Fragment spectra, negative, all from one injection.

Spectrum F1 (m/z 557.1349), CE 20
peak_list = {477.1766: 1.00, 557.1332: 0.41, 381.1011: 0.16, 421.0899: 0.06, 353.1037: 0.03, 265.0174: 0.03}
Fragment formulas: 477.1766 C24H29O10-, 421.0899 C23H17O8-. C24H29O13S-; most likely C24H30O13S as [M-H]-. No structure assigned. (p = 0.93).

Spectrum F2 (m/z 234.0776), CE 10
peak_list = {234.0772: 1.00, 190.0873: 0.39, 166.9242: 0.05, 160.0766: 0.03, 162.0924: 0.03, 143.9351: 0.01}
Main product ions: 190.0873 C11H12NO2-, 162.0924 C10H12NO-, 160.0766 C10H10NO-. Ion formula C12H12NO4-; adduct and structure open. (p = 1.00).

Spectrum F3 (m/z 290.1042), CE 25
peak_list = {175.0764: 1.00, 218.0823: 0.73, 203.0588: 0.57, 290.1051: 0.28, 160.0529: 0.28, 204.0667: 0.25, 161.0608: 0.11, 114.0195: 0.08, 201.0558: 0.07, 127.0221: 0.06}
Main product ions: 218.0823 C12H12NO3-, 204.0667 C11H10NO3-, 175.0764 C11H11O2-. C15H16NO5-; most likely C15H17NO5 as [M-H]-. No structure assigned. (p = 0.96).
Possible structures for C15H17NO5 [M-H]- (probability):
  0.11 COc1cc(C=CC=CC(=O)NCCC(=O)O)ccc1O (in silico)
  0.89 not listed

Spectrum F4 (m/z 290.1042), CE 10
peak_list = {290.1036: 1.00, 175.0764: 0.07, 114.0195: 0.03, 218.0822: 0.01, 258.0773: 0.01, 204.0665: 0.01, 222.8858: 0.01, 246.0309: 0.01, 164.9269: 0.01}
Main product ions: 175.0764 C11H11O2-, 114.0195 C4H4NO3-. Ion formula C15H16NO5-; adduct and structure open. (p = 0.98).

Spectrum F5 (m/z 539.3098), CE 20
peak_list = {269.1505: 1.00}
Ion formula C26H43N4O8-; adduct and structure open. (p = 0.98).

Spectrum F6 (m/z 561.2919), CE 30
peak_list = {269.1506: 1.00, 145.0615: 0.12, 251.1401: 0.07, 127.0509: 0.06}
Ion formula C26H42N4NaO8-; adduct and structure open. Another ion of the same compound would help confirm this. (p = 0.96).

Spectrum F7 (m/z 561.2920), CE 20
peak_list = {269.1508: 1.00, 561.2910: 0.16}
Ion formula C26H42N4NaO8-; adduct and structure open. Another ion of the same compound would help confirm this. (p = 0.95).

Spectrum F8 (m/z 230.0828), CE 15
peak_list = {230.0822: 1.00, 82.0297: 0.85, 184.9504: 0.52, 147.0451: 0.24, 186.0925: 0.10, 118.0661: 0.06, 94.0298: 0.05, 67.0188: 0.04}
Fragment formulas: 186.0925 C12H12NO-, 147.0451 C9H7O2-, 82.0297 C4H4NO-. Ion formula C13H12NO3-; adduct and structure open. (p = 0.94).

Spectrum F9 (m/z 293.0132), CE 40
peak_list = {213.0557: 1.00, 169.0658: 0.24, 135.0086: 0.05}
Fragment formulas: 213.0557 C13H9O3-, 169.0658 C12H9O-. C13H9O6S-; most likely C13H10O6S as [M-H]-. No structure assigned. (p = 0.99).
Possible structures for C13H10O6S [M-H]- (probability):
  0.10 O=C(c1ccccc1)c1ccc(OS(=O)(=O)O)cc1O (in silico)
  0.04 O=C(c1ccccc1)c1ccc(O)cc1OS(=O)(=O)O (in silico)
  0.86 not listed

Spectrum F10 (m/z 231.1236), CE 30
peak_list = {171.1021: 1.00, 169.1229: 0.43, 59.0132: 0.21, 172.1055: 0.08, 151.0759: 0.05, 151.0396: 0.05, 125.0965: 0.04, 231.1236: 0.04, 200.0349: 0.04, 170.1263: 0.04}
Fragments: 171.1021 C9H15O3-, 169.1229 C10H17O2-, 151.0759 C9H11O2-, 151.0396 C8H7O3-, 125.0965 C8H13O-, 59.0132 C2H3O2-. Ion formula C11H19O5-; adduct and structure open. Class: Hydroxy acids and derivatives. (p = 1.00).

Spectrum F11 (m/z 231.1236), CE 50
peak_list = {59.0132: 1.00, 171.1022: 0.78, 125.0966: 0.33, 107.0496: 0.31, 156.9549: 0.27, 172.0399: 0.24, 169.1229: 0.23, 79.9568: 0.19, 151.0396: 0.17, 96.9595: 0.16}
Fragment formulas: 171.1022 C9H15O3-, 125.0966 C8H13O-, 107.0496 C7H7O-, 59.0132 C2H3O2-. Ion formula C11H19O5-; adduct and structure open. (p = 0.96).

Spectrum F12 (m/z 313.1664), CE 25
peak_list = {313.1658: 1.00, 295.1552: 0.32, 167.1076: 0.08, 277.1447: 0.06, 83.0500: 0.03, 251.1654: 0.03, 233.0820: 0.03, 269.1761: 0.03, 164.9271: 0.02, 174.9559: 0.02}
Assigned ions: 295.1552 C16H23O5-, 277.1447 C16H21O4-, 167.1076 C10H15O2-, 83.0500 C5H7O-. C16H25O6-; most likely C16H26O6 as [M-H]-. No structure assigned. (p = 0.95).
Possible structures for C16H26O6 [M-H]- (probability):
  0.34 6,11-dioxohexadecanedioic acid, O=C(O)CCCCC(=O)CCCCC(=O)CCCCC(=O)O
  0.66 not listed

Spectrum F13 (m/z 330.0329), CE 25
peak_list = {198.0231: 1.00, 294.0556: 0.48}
Main product ions: 294.0556 C12H12N3O4S-, 198.0231 C8H8NO3S-. Best structure, with high confidence: Acetyl-sulfamethoxazole, CC(=O)Nc1ccc(S(=O)(=O)Nc2cc(C)on2)cc1 (C12H13N3O4S, [M+Cl]-). (p = 0.93).
Possible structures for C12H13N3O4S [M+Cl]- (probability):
  0.93 Acetyl-sulfamethoxazole, CC(=O)Nc1ccc(S(=O)(=O)Nc2cc(C)on2)cc1
  0.07 not listed

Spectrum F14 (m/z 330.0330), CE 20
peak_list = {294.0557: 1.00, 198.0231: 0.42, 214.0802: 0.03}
Fragments: 294.0557 C12H12N3O4S-, 198.0231 C8H8NO3S-. Best structure, with high confidence: Acetyl-sulfamethoxazole, CC(=O)Nc1ccc(S(=O)(=O)Nc2cc(C)on2)cc1 (C12H13N3O4S, [M+Cl]-). (p = 0.92).
Possible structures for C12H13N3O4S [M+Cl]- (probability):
  0.92 Acetyl-sulfamethoxazole, CC(=O)Nc1ccc(S(=O)(=O)Nc2cc(C)on2)cc1
  0.08 not listed

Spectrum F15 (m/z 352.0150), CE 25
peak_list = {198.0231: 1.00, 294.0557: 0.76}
Ion formula C12H12ClN3NaO4S-; adduct and structure open. Another ion of the same compound would help confirm this. (p = 0.94).

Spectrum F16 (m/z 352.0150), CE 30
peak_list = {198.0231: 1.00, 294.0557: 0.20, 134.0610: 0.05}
Ion formula C12H12ClN3NaO4S-; adduct and structure open. Another ion of the same compound would help confirm this. (p = 0.93).

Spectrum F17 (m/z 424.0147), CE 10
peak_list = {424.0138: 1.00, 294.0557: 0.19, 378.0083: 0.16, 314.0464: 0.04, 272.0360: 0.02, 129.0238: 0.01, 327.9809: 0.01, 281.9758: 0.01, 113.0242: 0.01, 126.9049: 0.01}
Unassigned.

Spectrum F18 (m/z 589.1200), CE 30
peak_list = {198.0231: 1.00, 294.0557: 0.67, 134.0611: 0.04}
Main product ions: 198.0231 C8H8NO3S-, 134.0611 C8H8NO-. Ion formula C24H25N6O8S2-; adduct and structure open. (p = 0.98).

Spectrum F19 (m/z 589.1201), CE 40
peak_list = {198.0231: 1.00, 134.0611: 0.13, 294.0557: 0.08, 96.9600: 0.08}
Ion formula C24H25N6O8S2-; adduct and structure open. (p = 0.98).
Possible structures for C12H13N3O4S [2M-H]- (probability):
  0.30 Acetyl-sulfamethoxazole, CC(=O)Nc1ccc(S(=O)(=O)Nc2cc(C)on2)cc1
  0.70 not listed

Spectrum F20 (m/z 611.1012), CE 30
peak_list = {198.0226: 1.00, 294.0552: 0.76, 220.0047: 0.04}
Ion formula C24H24N6NaO8S2-; adduct and structure open. Another ion of the same compound would help confirm this. (p = 0.96).

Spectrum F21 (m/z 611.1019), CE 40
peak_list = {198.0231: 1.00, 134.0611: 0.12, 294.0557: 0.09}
Ion formula C24H24N6NaO8S2-; adduct and structure open. Another ion of the same compound would help confirm this. (p = 0.96).

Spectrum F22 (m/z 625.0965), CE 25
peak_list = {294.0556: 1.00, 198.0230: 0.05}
Ion formula C24H26ClN6O8S2-; adduct and structure open. Another ion of the same compound would help confirm this. (p = 0.94).

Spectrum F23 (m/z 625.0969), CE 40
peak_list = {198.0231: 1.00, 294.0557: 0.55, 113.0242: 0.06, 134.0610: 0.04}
Ion formula C24H26ClN6O8S2-; adduct and structure open. Another ion of the same compound would help confirm this. (p = 0.95).

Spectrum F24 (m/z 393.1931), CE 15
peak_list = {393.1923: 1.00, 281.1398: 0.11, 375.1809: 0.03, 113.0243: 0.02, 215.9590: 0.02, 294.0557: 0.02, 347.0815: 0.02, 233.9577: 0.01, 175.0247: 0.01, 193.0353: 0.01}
Fragment formulas: 375.1809 C21H27O6-, 281.1398 C15H21O5-, 113.0243 C5H5O3-. Formula only (level 4): C21H30O7, [M-H]-.

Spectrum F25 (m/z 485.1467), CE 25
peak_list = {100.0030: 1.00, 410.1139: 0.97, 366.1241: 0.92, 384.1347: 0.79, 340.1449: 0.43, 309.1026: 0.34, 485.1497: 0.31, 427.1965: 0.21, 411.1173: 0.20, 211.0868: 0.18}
Assigned ions: 410.1139 C24H16N3O4-, 384.1347 C23H18N3O3-, 366.1241 C23H16N3O2-. C26H21N4O6-; most likely C26H22N4O6 as [M-H]-. No structure assigned. Class: Carboxylic acids and derivatives. (p = 0.99).

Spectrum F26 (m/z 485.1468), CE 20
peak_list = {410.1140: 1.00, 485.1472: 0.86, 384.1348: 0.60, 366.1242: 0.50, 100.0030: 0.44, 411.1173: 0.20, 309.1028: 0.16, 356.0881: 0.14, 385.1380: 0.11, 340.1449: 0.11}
Fragment formulas: 410.1140 C24H16N3O4-, 384.1348 C23H18N3O3-, 366.1242 C23H16N3O2-, 309.1028 C21H13N2O-. C26H21N4O6-; most likely C26H22N4O6 as [M-H]-. No structure assigned. (p = 0.99).

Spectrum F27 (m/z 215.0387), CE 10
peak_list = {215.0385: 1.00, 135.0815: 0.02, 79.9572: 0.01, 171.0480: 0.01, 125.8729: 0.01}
Fragments: 171.0480 C8H11O2S-, 135.0815 C9H11O-. C9H11O4S-; most likely C9H12O4S as [M-H]-. No structure assigned. (p = 0.94).
Possible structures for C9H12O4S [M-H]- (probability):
  0.09 4-isopropylphenyl sulfate, CC(C)c1ccc(OS(=O)(=O)O)cc1
  0.07 2-ethyl-3-hydroxy-6-methylbenzenesulfonic acid, CCc1c(O)ccc(C)c1S(=O)(=O)O
  0.84 not listed

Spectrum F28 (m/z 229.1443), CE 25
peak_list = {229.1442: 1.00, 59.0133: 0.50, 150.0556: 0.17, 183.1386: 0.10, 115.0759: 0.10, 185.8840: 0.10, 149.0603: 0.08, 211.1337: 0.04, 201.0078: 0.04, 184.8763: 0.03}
Peaks explained: 183.1386 C11H19O2-, 115.0759 C6H11O2-, 59.0133 C2H3O2-. Ion formula C12H21O4-; adduct and structure open. (p = 0.99).

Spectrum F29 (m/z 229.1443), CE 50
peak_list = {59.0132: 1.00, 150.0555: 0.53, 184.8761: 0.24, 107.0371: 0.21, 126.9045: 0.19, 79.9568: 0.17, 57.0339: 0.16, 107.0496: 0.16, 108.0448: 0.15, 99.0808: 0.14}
Assigned ions: 59.0132 C2H3O2-, 57.0339 C3H5O-. Ion formula C12H21O4-; adduct and structure open. (p = 0.97).

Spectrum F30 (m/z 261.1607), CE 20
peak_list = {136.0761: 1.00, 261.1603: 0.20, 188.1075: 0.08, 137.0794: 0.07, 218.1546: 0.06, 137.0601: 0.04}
Peaks explained: 188.1075 C12H14NO-, 136.0761 C8H10NO-. Formula only (level 4): ion C15H21N2O2-; adduct uncertain.

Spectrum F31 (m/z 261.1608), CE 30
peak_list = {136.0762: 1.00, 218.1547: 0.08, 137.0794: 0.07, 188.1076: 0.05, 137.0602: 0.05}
Assigned ions: 218.1547 C14H20NO-, 188.1076 C12H14NO-, 137.0602 C8H9O2-, 136.0762 C8H10NO-. Level 4: C15H21N2O2-.

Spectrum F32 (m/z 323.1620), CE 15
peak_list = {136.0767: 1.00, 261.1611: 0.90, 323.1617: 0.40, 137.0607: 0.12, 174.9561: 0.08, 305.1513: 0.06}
Fragment formulas: 305.1513 C16H21N2O4-, 261.1611 C15H21N2O2-, 137.0607 C8H9O2-, 136.0767 C8H10NO-. C16H23N2O5-; most likely C16H24N2O5 as [M-H]-. No structure assigned. (p = 0.81).

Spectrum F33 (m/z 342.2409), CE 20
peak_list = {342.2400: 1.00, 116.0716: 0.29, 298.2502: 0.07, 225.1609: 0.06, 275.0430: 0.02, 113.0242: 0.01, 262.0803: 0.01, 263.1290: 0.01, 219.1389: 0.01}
Peaks explained: 298.2502 C16H32N3O2-, 225.1609 C12H21N2O2-, 116.0716 C5H10NO2-, 113.0242 C5H5O3-. Ion formula C17H32N3O4-; adduct and structure open. (p = 1.00).

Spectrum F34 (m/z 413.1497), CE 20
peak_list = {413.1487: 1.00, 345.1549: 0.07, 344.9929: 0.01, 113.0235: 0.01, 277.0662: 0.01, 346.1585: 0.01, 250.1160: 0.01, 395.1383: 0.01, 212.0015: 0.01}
Unknown.

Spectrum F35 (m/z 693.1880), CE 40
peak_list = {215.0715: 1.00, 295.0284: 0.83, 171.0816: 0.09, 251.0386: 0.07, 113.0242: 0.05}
No annotation.

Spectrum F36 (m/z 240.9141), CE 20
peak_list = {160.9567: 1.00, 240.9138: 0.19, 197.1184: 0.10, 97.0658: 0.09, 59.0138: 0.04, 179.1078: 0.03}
Assigned ions: 160.9567 C6H3Cl2O-, 59.0138 C2H3O2-. C6H3Cl2O4S-; most likely C6H4Cl2O4S as [M-H]-. No structure assigned. (p = 0.99).

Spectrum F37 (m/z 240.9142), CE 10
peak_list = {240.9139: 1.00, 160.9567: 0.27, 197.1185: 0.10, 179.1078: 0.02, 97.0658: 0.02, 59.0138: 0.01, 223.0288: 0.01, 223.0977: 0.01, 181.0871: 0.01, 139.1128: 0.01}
Main product ions: 160.9567 C6H3Cl2O-, 59.0138 C2H3O2-. C6H3Cl2O4S-; most likely C6H4Cl2O4S as [M-H]-. No structure assigned. (p = 0.97).

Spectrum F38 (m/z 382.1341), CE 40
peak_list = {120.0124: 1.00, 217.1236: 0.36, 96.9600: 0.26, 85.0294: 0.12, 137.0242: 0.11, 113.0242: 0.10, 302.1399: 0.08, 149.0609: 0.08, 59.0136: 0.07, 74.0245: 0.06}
Peaks explained: 217.1236 C14H17O2-, 120.0124 C3H6NO2S-. C18H24NO6S-; most likely C18H25NO6S as [M-H]-. No structure assigned. (p = 0.92).

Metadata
Species named by the depositors: Homo sapiens
Project: Recurrent unidentified spectra of human urine (consensus spectra)
